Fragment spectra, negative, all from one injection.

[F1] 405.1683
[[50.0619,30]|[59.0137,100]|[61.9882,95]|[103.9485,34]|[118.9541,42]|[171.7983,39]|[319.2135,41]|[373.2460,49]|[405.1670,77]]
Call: Unassigned. Collision energy 27.5.

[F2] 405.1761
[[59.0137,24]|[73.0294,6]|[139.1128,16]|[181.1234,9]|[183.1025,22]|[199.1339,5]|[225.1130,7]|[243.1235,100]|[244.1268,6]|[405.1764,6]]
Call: Likely formula C18H30O10 ([M-H]-, ion C18H29O10-). (p = 0.96). Collision energy 27.5.
Peak assignments: 405.1764 = C18H29O10- precursor; 243.1235 = C12H19O5-; 225.1130 = C12H17O4-; 199.1339 = C11H19O3-; 183.1025 = C10H15O3-; 181.1234 = C11H17O2-; 139.1128 = C9H15O-; 73.0294 = C3H5O2-; 59.0137 = C2H3O2-

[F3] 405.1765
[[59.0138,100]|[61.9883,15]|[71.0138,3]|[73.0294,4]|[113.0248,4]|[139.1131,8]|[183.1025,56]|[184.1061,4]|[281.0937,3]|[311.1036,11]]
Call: Composition C18H29O10-; not identified further. (p = 0.99). Collision energy 27.5.
Peak assignments: 183.1025 = C10H15O3-; 139.1131 = C9H15O-; 113.0248 = C5H5O3-; 73.0294 = C3H5O2-; 59.0138 = C2H3O2-

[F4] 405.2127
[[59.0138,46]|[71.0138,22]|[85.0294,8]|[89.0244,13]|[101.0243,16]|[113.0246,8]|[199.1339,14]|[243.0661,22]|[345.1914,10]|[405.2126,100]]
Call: Composition C19H33O9-; not identified further. (p = 1.00). Collision energy 27.5.
Peak assignments: 405.2126 = C19H33O9- precursor; 345.1914 = C17H29O7- (loss of C2H4O2); 199.1339 = C11H19O3-; 113.0246 = C5H5O3-; 101.0243 = C4H5O3-; 89.0244 = C3H5O3-; 85.0294 = C4H5O2-; 71.0138 = C3H3O2-; 59.0138 = C2H3O2-

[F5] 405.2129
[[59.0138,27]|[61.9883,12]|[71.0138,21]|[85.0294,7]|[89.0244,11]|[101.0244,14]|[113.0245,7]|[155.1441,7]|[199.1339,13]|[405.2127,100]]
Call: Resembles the [M-H]- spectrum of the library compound (CC(CCC1C(C(=O)O)=CC(=O)CC1(C)C)OC1OC(CO)C(O)C(O)C1O, m/z 401.1817); the precursor differs by +H4. 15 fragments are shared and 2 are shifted. Ion C19H33O9-, neutral C19H34O9. The link is tentative. Collision energy 27.5.
Peak assignments: 405.2127 = C19H33O9- precursor; 113.0245 = C5H5O3-; 101.0244 = C4H5O3-; 89.0244 = C3H5O3-; 85.0294 = C4H5O2-; 71.0138 = C3H3O2-; 59.0138 = C2H3O2-

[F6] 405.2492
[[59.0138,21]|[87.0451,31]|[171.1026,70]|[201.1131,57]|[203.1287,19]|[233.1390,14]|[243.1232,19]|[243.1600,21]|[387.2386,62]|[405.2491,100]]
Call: Likely formula C20H38O8 ([M-H]-, ion C20H37O8-). (p = 0.98). Collision energy 27.5.
Peak assignments: 405.2491 = C20H37O8- precursor; 387.2386 = C20H35O7- (loss of H2O); 243.1600 = C13H23O4-; 243.1232 = C12H19O5-; 233.1390 = C11H21O5-; 203.1287 = C10H19O4-; 201.1131 = C10H17O4-; 171.1026 = C9H15O3-; 87.0451 = C4H7O2-; 59.0138 = C2H3O2-

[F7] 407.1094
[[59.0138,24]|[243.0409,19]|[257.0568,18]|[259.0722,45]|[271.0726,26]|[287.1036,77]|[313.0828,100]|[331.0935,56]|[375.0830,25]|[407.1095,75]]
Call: Likely formula C18H20N2O9 ([M-H]-, ion C18H19N2O9-). (p = 0.93). Collision energy 27.5.
Peak assignments: 407.1095 = C18H19N2O9- precursor; 375.0830 = C17H15N2O8- (loss of CH4O); 331.0935 = C16H15N2O6- (loss of C2H4O3); 313.0828 = C16H13N2O5- (loss of C2H6O4); 287.1036 = C15H15N2O4-; 271.0726 = C14H11N2O4-; 259.0722 = C13H11N2O4-; 257.0568 = C13H9N2O4-; 243.0409 = C12H7N2O4-; 59.0138 = C2H3O2-

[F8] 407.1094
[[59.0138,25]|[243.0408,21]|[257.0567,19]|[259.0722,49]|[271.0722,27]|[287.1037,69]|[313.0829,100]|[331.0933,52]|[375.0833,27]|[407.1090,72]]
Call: Likely formula C18H20N2O9 ([M-H]-, ion C18H19N2O9-). (p = 0.93). Collision energy 27.5.
Peak assignments: 407.1090 = C18H19N2O9- precursor; 375.0833 = C17H15N2O8- (loss of CH4O); 331.0933 = C16H15N2O6- (loss of C2H4O3); 313.0829 = C16H13N2O5- (loss of C2H6O4); 287.1037 = C15H15N2O4-; 271.0722 = C14H11N2O4-; 259.0722 = C13H11N2O4-; 257.0567 = C13H9N2O4-; 243.0408 = C12H7N2O4-; 59.0138 = C2H3O2-

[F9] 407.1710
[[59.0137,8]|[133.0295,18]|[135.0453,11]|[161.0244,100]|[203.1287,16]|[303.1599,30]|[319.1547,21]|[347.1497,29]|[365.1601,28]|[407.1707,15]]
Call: Composition C21H27O8-; not identified further. (p = 1.00). Collision energy 27.5.
Peak assignments: 407.1707 = C21H27O8- precursor; 365.1601 = C19H25O7- (loss of C2H2O); 347.1497 = C19H23O6- (loss of C2H4O2); 319.1547 = C18H23O5- (loss of C3H4O3); 303.1599 = C18H23O4-; 203.1287 = C10H19O4-; 161.0244 = C9H5O3-; 135.0453 = C8H7O2-; 133.0295 = C8H5O2-; 59.0137 = C2H3O2-

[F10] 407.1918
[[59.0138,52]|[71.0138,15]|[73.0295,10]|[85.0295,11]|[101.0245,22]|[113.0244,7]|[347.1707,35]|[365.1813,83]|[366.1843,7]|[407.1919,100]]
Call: Composition C18H31O10-; not identified further. (p = 0.99). Collision energy 27.5.
Peak assignments: 407.1919 = C18H31O10- precursor; 365.1813 = C16H29O9- (loss of C2H2O); 347.1707 = C16H27O8- (loss of C2H4O2); 113.0244 = C5H5O3-; 101.0245 = C4H5O3-; 85.0295 = C4H5O2-; 73.0295 = C3H5O2-; 71.0138 = C3H3O2-; 59.0138 = C2H3O2-

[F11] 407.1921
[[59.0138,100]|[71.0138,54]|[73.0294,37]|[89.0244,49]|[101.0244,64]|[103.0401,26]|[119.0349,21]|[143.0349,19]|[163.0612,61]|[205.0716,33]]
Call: Likely formula C18H32O10 ([M-H]-, ion C18H31O10-). (p = 0.99). Collision energy 27.5.
Chance of each structure for C18H32O10 [M-H]-: CCC=CCCOC1OC(COC2OC(C)C(O)C(O)C2O)C(O)C(O)C1O, p=0.43; none of these, p=0.57
Peak assignments: 205.0716 = C8H13O6-; 163.0612 = C6H11O5-; 143.0349 = C6H7O4-; 119.0349 = C4H7O4-; 103.0401 = C4H7O3-; 101.0244 = C4H5O3-; 89.0244 = C3H5O3-; 73.0294 = C3H5O2-; 71.0138 = C3H3O2-; 59.0138 = C2H3O2-

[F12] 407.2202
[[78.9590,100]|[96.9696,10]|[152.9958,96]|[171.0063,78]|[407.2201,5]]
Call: Lipid LPA 16:1 (C19H37O7P, [M-H]-); chains and positions are not fixed. (p = 0.97). Collision energy 27.5.
Peak assignments: 407.2201 = C19H36O7P- precursor; 171.0063 = C3H8O6P-; 152.9958 = C3H6O5P-; 96.9696 = H2O4P-; 78.9590 = O3P-

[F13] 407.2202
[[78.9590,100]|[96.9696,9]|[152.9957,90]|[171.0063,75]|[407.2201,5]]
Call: Lipid LPA 16:1 (C19H37O7P, [M-H]-); chains and positions are not fixed. (p = 0.97). Collision energy 27.5.
Peak assignments: 407.2201 = C19H36O7P- precursor; 171.0063 = C3H8O6P-; 152.9957 = C3H6O5P-; 96.9696 = H2O4P-; 78.9590 = O3P-

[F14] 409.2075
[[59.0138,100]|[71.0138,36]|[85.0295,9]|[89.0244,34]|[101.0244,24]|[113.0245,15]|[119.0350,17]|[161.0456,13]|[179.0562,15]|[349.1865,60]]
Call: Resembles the [M+CH3COO]- spectrum of 2-(hydroxymethyl)-6-[[(1R,4S)-2,2,4-trimethyl-3-oxabicyclo[2.2.2]octan-5-yl]oxy]oxane-3,4,5-triol (CC1(C)OC2(C)CCC1CC2OC1OC(CO)C(O)C(O)C1O, m/z 391.1974); the precursor differs by +H2O. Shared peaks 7, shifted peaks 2. That gives C18H33O10-. The formula is firmer than the structure. Collision energy 27.5.
Peak assignments: 349.1865 = C16H29O8- (loss of C2H4O2); 179.0562 = C6H11O6-; 161.0456 = C6H9O5-; 119.0350 = C4H7O4-; 113.0245 = C5H5O3-; 101.0244 = C4H5O3-; 89.0244 = C3H5O3-; 85.0295 = C4H5O2-; 71.0138 = C3H3O2-; 59.0138 = C2H3O2-

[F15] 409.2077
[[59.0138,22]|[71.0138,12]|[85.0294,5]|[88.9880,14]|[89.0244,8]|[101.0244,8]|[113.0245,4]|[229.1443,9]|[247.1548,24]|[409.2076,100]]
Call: Composition C18H33O10-; not identified further. (p = 1.00). Collision energy 27.5.
Peak assignments: 409.2076 = C18H33O10- precursor; 247.1548 = C12H23O5-; 229.1443 = C12H21O4-; 113.0245 = C5H5O3-; 101.0244 = C4H5O3-; 89.0244 = C3H5O3-; 88.9880 = C2HO4-; 85.0294 = C4H5O2-; 71.0138 = C3H3O2-; 59.0138 = C2H3O2-

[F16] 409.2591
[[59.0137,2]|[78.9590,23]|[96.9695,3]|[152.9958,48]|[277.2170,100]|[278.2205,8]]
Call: Unknown. Collision energy 27.5.

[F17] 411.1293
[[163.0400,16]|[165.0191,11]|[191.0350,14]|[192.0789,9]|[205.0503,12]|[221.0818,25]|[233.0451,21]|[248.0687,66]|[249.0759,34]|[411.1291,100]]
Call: Likely formula C19H24O10 ([M-H]-, ion C19H23O10-). (p = 0.99). Collision energy 27.5.
Peak assignments: 411.1291 = C19H23O10- precursor; 248.0687 = C13H12O5-•; 233.0451 = C12H9O5-; 221.0818 = C12H13O4-; 205.0503 = C11H9O4-; 192.0789 = C11H12O3-•; 191.0350 = C10H7O4-; 165.0191 = C8H5O4-; 163.0400 = C9H7O3-

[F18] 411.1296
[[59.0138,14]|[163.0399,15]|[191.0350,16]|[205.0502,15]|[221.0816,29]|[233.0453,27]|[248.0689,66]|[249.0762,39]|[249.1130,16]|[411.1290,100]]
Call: Composition C19H23O10-; not identified further. (p = 1.00). Collision energy 27.5.
Peak assignments: 411.1290 = C19H23O10- precursor; 249.1130 = C14H17O4-; 248.0689 = C13H12O5-•; 233.0453 = C12H9O5-; 221.0816 = C12H13O4-; 205.0502 = C11H9O4-; 191.0350 = C10H7O4-; 163.0399 = C9H7O3-; 59.0138 = C2H3O2-

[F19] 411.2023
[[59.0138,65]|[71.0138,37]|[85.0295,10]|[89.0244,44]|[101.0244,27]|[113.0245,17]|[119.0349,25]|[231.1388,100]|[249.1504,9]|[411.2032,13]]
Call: Level 3: related to the [M-H]- ion of Benzenepentanoic acid, beta-(hexopyranosyloxy)-, O=C(O)CC(CCc1ccccc1)OC1OC(CO)C(O)C(O)C1O, with +C4H8 (+56.0626 Da). (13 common, 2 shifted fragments) Likely C21H32O8, observed as [M-H]-. The formula is firmer than the structure. Collision energy 27.5.
Peak assignments: 411.2032 = C21H31O8- precursor; 231.1388 = C15H19O2-; 119.0349 = C4H7O4-; 113.0245 = C5H5O3-; 101.0244 = C4H5O3-; 89.0244 = C3H5O3-; 85.0295 = C4H5O2-; 71.0138 = C3H3O2-; 59.0138 = C2H3O2-

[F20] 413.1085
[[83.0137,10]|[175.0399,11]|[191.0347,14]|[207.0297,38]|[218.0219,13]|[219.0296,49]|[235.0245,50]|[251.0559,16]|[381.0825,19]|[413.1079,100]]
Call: Likely formula C18H22O11 ([M-H]-, ion C18H21O11-). (p = 0.99). Collision energy 27.5.
Peak assignments: 413.1079 = C18H21O11- precursor; 381.0825 = C17H17O10- (loss of CH4O); 251.0559 = C12H11O6-; 235.0245 = C11H7O6-; 219.0296 = C11H7O5-; 218.0219 = C11H6O5-•; 207.0297 = C10H7O5-; 191.0347 = C10H7O4-; 175.0399 = C10H7O3-; 83.0137 = C4H3O2-

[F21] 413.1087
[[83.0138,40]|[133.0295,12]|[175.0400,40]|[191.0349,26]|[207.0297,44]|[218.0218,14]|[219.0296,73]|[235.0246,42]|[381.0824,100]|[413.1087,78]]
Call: Likely formula C18H22O11 ([M-H]-, ion C18H21O11-). (p = 0.99). Collision energy 27.5.
Peak assignments: 413.1087 = C18H21O11- precursor; 381.0824 = C17H17O10- (loss of CH4O); 235.0246 = C11H7O6-; 219.0296 = C11H7O5-; 218.0218 = C11H6O5-•; 207.0297 = C10H7O5-; 191.0349 = C10H7O4-; 175.0400 = C10H7O3-; 133.0295 = C8H5O2-; 83.0138 = C4H3O2-

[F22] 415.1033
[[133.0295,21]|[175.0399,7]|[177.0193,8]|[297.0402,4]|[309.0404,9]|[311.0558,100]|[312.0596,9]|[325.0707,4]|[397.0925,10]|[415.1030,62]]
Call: Likely formula C21H20O9 ([M-H]-, ion C21H19O9-). Likely class: Flavonoids. (p = 1.00). Collision energy 27.5.
Peak assignments: 415.1030 = C21H19O9- precursor; 397.0925 = C21H17O8- (loss of H2O); 311.0558 = C17H11O6-; 309.0404 = C17H9O6-; 177.0193 = C9H5O4-; 175.0399 = C10H7O3-; 133.0295 = C8H5O2-

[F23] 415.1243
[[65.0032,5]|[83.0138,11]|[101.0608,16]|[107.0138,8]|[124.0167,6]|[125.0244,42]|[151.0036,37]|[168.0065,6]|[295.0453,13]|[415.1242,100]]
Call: Likely formula C18H24O11 ([M-H]-, ion C18H23O11-). (p = 0.96). Collision energy 27.5.
Peak assignments: 415.1242 = C18H23O11- precursor; 295.0453 = C13H11O8-; 168.0065 = C7H4O5-•; 125.0244 = C6H5O3-; 124.0167 = C6H4O3-•; 101.0608 = C5H9O2-; 83.0138 = C4H3O2-; 65.0032 = C4HO-

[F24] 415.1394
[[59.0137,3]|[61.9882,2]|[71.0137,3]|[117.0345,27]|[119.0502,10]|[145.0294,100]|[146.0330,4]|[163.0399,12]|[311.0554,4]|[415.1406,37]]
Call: Likely formula C22H24O8 ([M-H]-, ion C22H23O8-). (p = 0.98). Collision energy 27.5.
Peak assignments: 415.1406 = C22H23O8- precursor; 311.0554 = C17H11O6-; 163.0399 = C9H7O3-; 145.0294 = C9H5O2-; 119.0502 = C8H7O-; 117.0345 = C8H5O-

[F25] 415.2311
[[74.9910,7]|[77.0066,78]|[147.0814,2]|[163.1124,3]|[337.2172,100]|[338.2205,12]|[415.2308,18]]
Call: Composition C25H35O3S-; not identified further. (p = 0.92). Collision energy 27.5.
Peak assignments: 415.2308 = C25H35O3S- precursor; 337.2172 = C23H29O2- (loss of C2H6OS); 77.0066 = C2H5OS-; 74.9910 = C2H3OS-

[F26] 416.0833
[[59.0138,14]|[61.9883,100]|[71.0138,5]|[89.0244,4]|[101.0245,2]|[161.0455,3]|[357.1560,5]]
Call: Precursor ion composition C16H18NO12-; no structure assigned. Collision energy 27.5.
Peak assignments: 71.0138 = C3H3O2-; 59.0138 = C2H3O2-

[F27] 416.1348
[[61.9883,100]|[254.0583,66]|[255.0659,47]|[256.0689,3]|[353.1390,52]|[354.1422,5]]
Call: Formula only (level 4): ion C21H22NO8-; adduct uncertain. Collision energy 27.5.
Peak assignments: 255.0659 = C15H11O4-; 254.0583 = C15H10O4-•

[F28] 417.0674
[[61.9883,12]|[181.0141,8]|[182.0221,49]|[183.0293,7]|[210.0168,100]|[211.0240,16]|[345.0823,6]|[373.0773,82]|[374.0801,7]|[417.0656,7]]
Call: Unassigned. Collision energy 27.5.

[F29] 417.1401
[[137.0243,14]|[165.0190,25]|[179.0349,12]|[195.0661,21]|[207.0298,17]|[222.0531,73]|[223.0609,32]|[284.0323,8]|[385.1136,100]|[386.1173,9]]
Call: Best ion formula, uncertain: C18H25O11-. (p = 0.90). Collision energy 27.5.
Peak assignments: 385.1136 = C17H21O10- (loss of CH4O); 223.0609 = C11H11O5-; 222.0531 = C11H10O5-•; 207.0298 = C10H7O5-; 195.0661 = C10H11O4-; 179.0349 = C9H7O4-; 165.0190 = C8H5O4-; 137.0243 = C7H5O3-

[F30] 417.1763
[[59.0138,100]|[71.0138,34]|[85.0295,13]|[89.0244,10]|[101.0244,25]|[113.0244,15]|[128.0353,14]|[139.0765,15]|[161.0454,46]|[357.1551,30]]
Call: Composition C19H29O10-; not identified further. (p = 1.00). Collision energy 27.5.
Peak assignments: 357.1551 = C17H25O8- (loss of C2H4O2); 161.0454 = C6H9O5-; 139.0765 = C8H11O2-; 113.0244 = C5H5O3-; 101.0244 = C4H5O3-; 89.0244 = C3H5O3-; 85.0295 = C4H5O2-; 71.0138 = C3H3O2-; 59.0138 = C2H3O2-

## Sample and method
Organism listed for the study: Pleuropterus multiflorus
Instrument: Q Exactive
Title: Reference metabolome of Pleuropterus multiflorus, several tissues, redundant spectra removed
